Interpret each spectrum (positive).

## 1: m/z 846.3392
strong (>30%): 137.0597 [C8H9O2+] 311.1278 [C19H19O4+]
medium (5-30%): 161.0597 [C10H9O2+] 175.0754 [C11H11O2+] 187.0756 [C12H11O2+] 251.1070 [C17H15O2+] 279.1013 [C18H15O3+] 291.1027 [C19H15O3+] 323.1276 [C20H19O4+] 341.1384 [C20H21O5+]
weak (<5%): 85.0288 [C4H5O2+] 199.0755 503.1911 [C26H31O10+]
-> Ion C38H56NO20+, likely [M+NH4]+ of C38H52O20; structure open. Observed at 3.9 min.

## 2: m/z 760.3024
strong (>30%): 205.0860 [C12H13O3+] 235.0965 [C13H15O4+] 265.1071 [C14H17O5+]
medium (5-30%): 167.0703 [C9H11O3+] 173.0598 [C11H9O2+] 217.0860 [C13H13O3+] 247.0966 [C14H15O4+] 330.1098 351.1227 [C21H19O5+] 383.1488 [C22H23O6+] 401.1595 [C22H25O7+]
weak (<5%): 190.0625 203.0705 [C12H11O3+] 219.1013 [C13H15O3+] 371.1482 [C21H23O6+]
-> [M+NH4]+ of Eleutheroside E (C34H46O18); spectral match. COc1cc(C2OCC3C(c4cc(OC)c(OC5OC(CO)C(O)C(O)C5O)c(OC)c4)OCC23)cc(OC)c1OC1OC(CO)C(O)C(O)C1O Stereochemistry is not determined. Compound class: Lignan glycosides. Observed at 4.0 min.

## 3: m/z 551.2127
strong (>30%): 161.0597 [C10H9O2+] 191.0703 [C11H11O3+] 193.0860 [C11H13O3+]
medium (5-30%): 105.0702 [C8H9+] 133.0649 [C9H9O+]
weak (<5%): 131.0493 [C9H7O+]
-> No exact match. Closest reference: a known compound, COc1ccc(C(OC2OC(CO)C(O)C(O)C2O)C(CO)Oc2ccc(C=CCO)cc2OC)cc1O ([M+H-H2O]+ 521.2017), shifted by +30.0106 (+CH2O). That gives C27H35O12+. Treat the relationship as a lead only. Observed at 4.1 min.

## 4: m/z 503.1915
strong (>30%): 137.0597 [C8H9O2+] 175.0754 [C11H11O2+] 311.1277 [C19H19O4+]
medium (5-30%): 85.0290 [C4H5O2+] 161.0597 [C10H9O2+] 187.0754 [C12H11O2+] 199.0753 [C13H11O2+] 251.1065 [C17H15O2+] 279.1015 [C18H15O3+] 291.1014 [C19H15O3+] 323.1275 [C20H19O4+]
weak (<5%): 247.0748 292.1097
-> Ion formula C26H31O10+; adduct and structure open. Observed at 3.9 min.

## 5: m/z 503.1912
strong (>30%): 137.0598 [C8H9O2+] 175.0755 [C11H11O2+] 311.1277 [C19H19O4+]
medium (5-30%): 85.0290 [C4H5O2+] 89.0602 [C4H9O2+] 133.0861 [C6H13O3+] 161.0597 [C10H9O2+] 163.0753 [C10H11O2+] 187.0753 [C12H11O2+] 199.0753 [C13H11O2+] 251.1069 [C17H15O2+] 279.1016 [C18H15O3+] 291.1016 [C19H15O3+] 323.1277 [C20H19O4+]
weak (<5%): 292.1094
-> Ion formula C26H31O10+; adduct and structure open. Observed at 4.1 min.

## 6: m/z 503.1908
strong (>30%): 85.0289 [C4H5O2+] 137.0598 [C8H9O2+] 161.0595 [C10H9O2+] 163.0753 [C10H11O2+] 175.0751 [C11H11O2+] 187.0757 [C12H11O2+] 279.1013 [C18H15O3+] 311.1285 [C19H19O4+] 323.1277 [C20H19O4+]
medium (5-30%): 69.0342 [C4H5O+] 97.0289 [C5H5O2+] 109.0288 [C6H5O2+] 121.8884 127.0389 [C6H7O3+] 131.0492 [C9H7O+] 145.0495 [C6H9O4+] 179.0701 [C10H11O3+] 185.0423 191.1185 192.1214 199.0756 [C13H11O2+] 215.0524 217.0670 217.0869 [C13H13O3+] 251.1064 [C17H15O2+] 255.0654 [C15H11O4+] 291.1021 [C19H15O3+] 299.0611 315.9715 334.9004 341.0990 341.1378 [C20H21O5+] 410.0822
weak (<5%): 66.0923
-> Ion formula C26H31O10+; adduct and structure open. Observed at 3.9 min.

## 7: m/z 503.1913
strong (>30%): 137.0597 [C8H9O2+] 163.0753 [C10H11O2+] 175.0754 [C11H11O2+] 311.1277 [C19H19O4+]
medium (5-30%): 85.0289 [C4H5O2+] 97.0289 [C5H5O2+] 131.0492 [C9H7O+] 161.0597 [C10H9O2+] 187.0753 [C12H11O2+] 199.0751 [C13H11O2+] 251.1066 [C17H15O2+] 279.1016 [C18H15O3+] 291.1009 [C19H15O3+] 323.1276 [C20H19O4+]
weak (<5%): 127.0393 [C6H7O3+] 217.0862 247.0753 263.1064 292.1098
-> Ion formula C26H31O10+; adduct and structure open. Observed at 4.1 min.

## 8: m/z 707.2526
strong (>30%): 349.1103 [C12H22NaO10+] 707.2518 [C32H44NaO16+ (precursor)]
medium (5-30%): 131.0493 [C9H7O+] 161.0602 [C10H9O2+] 163.0753 [C10H11O2+] 185.0574 [C10H10NaO2+] 219.0623 [C10H12NaO4+] 347.0930 381.1309 [C20H22NaO6+] 383.1462 [C20H24NaO6+]
weak (<5%): 89.9378 133.0647 [C9H9O+] 238.2444 308.3725 349.1534
-> Ion C32H44NaO16+, likely [M+Na]+ of C32H44O16; structure open. Observed at 4.0 min.

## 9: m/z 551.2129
strong (>30%): 161.0597 [C10H9O2+] 191.0703 [C11H11O3+] 193.0860 [C11H13O3+]
medium (5-30%): 105.0703 [C8H9+] 131.0493 [C9H7O+] 133.0649 [C9H9O+]
weak (<5%): 163.0751 [C10H11O2+]
-> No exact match. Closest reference: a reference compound, COc1ccc(C(OC2OC(CO)C(O)C(O)C2O)C(CO)Oc2ccc(C=CCO)cc2OC)cc1O ([M+H-H2O]+ 521.2017), shifted by +30.0106 (+CH2O). Ion formula C27H35O12+. The link is tentative. Observed at 3.9 min.

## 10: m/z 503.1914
strong (>30%): 137.0598 [C8H9O2+] 175.0754 [C11H11O2+] 311.1277 [C19H19O4+]
medium (5-30%): 85.0290 [C4H5O2+] 161.0597 [C10H9O2+] 163.0750 [C10H11O2+] 187.0754 [C12H11O2+] 199.0757 [C13H11O2+] 251.1062 [C17H15O2+] 279.1016 [C18H15O3+] 291.1015 [C19H15O3+] 323.1276 [C20H19O4+]
weak (<5%): 127.0394 191.1185 192.1213
-> Ion formula C26H31O10+; adduct and structure open. Observed at 3.9 min.

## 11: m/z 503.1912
strong (>30%): 137.0598 [C8H9O2+] 163.0753 [C10H11O2+] 175.0754 [C11H11O2+] 311.1277 [C19H19O4+]
medium (5-30%): 85.0289 [C4H5O2+] 131.0492 [C9H7O+] 161.0597 [C10H9O2+] 187.0753 [C12H11O2+] 199.0752 [C13H11O2+] 251.1064 [C17H15O2+] 279.1015 [C18H15O3+] 291.1015 [C19H15O3+] 323.1276 [C20H19O4+]
weak (<5%): 89.0600 97.0288 [C5H5O2+] 127.0390 217.0856 292.1106 341.1401
-> Ion formula C26H31O10+; adduct and structure open. Observed at 4.1 min.

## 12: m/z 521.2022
strong (>30%): 131.0493 [C9H7O+] 163.0753 [C10H11O2+]
medium (5-30%): 161.0597 [C10H9O2+]
weak (<5%): 103.0546 [C8H7+]
-> Ion formula C26H33O11+; adduct and structure open. Observed at 3.9 min.

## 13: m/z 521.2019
strong (>30%): 131.0493 [C9H7O+] 163.0754 [C10H11O2+]
medium (5-30%): 161.0598 [C10H9O2+]
weak (<5%): 103.0546 [C8H7+] 137.0598
-> Ion formula C26H33O11+; adduct and structure open. Observed at 3.9 min.

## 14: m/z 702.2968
strong (>30%): 131.0493 [C9H7O+] 161.0597 [C10H9O2+] 163.0754 [C10H11O2+] 179.0703 [C10H11O3+]
medium (5-30%): 85.0288 [C4H5O2+] 133.0284 [C8H5O2+] 137.0598 [C8H9O2+] 151.0752 [C9H11O2+] 165.0543 [C9H9O3+] 175.0754 [C11H11O2+] 177.0549 [C10H9O3+] 187.0754 [C12H11O2+] 268.0826 [C12H14NO6+] 311.1279 [C19H19O4+] 540.1528
weak (<5%): 119.0486 124.0401 129.0547 133.0654 [C9H9O+] 199.0762 279.1038 341.1367
-> Ion C32H48NO16+, likely [M+NH4]+ of C32H44O16; structure open. Observed at 4.0 min.

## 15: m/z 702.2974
strong (>30%): 131.0493 [C9H7O+] 161.0597 [C10H9O2+] 163.0753 [C10H11O2+] 179.0701 [C10H11O3+]
medium (5-30%): 85.0289 [C4H5O2+] 124.0396 133.0284 [C8H5O2+] 137.0232 [C7H5O3+] 137.0597 [C8H9O2+] 147.0439 [C9H7O2+] 151.0755 [C9H11O2+] 165.0546 [C9H9O3+] 175.0758 [C11H11O2+] 187.0750 [C12H11O2+] 219.1016 [C13H15O3+] 255.0652 [C15H11O4+] 268.0816 [C12H14NO6+] 273.0748 311.1272 [C19H19O4+] 540.1515
weak (<5%): 71.0498 103.0544 133.0647 177.0539 279.1017 331.1538
-> Ion formula C32H48NO16+; adduct and structure open. Observed at 4.0 min.

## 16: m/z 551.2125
strong (>30%): 161.0597 [C10H9O2+] 191.0703 [C11H11O3+] 193.0859 [C11H13O3+]
medium (5-30%): 105.0702 [C8H9+] 131.0490 [C9H7O+] 133.0650 [C9H9O+]
weak (<5%): 163.0755 [C10H11O2+]
-> Ion formula C27H35O12+; adduct and structure open. Observed at 3.9 min.

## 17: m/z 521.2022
strong (>30%): 131.0493 [C9H7O+] 163.0754 [C10H11O2+]
medium (5-30%): 103.0547 [C8H7+] 137.0597 [C8H9O2+] 161.0598 [C10H9O2+]
weak (<5%): 133.0650
-> Ion formula C26H33O11+; adduct and structure open. Observed at 3.9 min.

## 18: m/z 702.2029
strong (>30%): 255.0649 [C15H11O4+] 268.0815 [C12H14NO6+] 540.1501 [C27H26NO11+]
medium (5-30%): 124.0396 137.0234 [C7H5O3+] 137.0597 [C8H9O2+] 227.0700 [C14H11O3+] 250.0713 [C12H12NO5+] 273.0755 [C15H13O5+] 311.1274 [C19H19O4+] 404.0973 [C19H18NO9+] 522.1403 [C27H24NO10+]
weak (<5%): 131.0491 161.0598 163.0755 312.1314 313.1361 378.1176 [C18H20NO8+]
-> Tentative composition C33H36NO16+. Observed at 3.9 min.

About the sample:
Sample origin: Baptisia tinctoria
MS platform: Orbitrap Fusion
This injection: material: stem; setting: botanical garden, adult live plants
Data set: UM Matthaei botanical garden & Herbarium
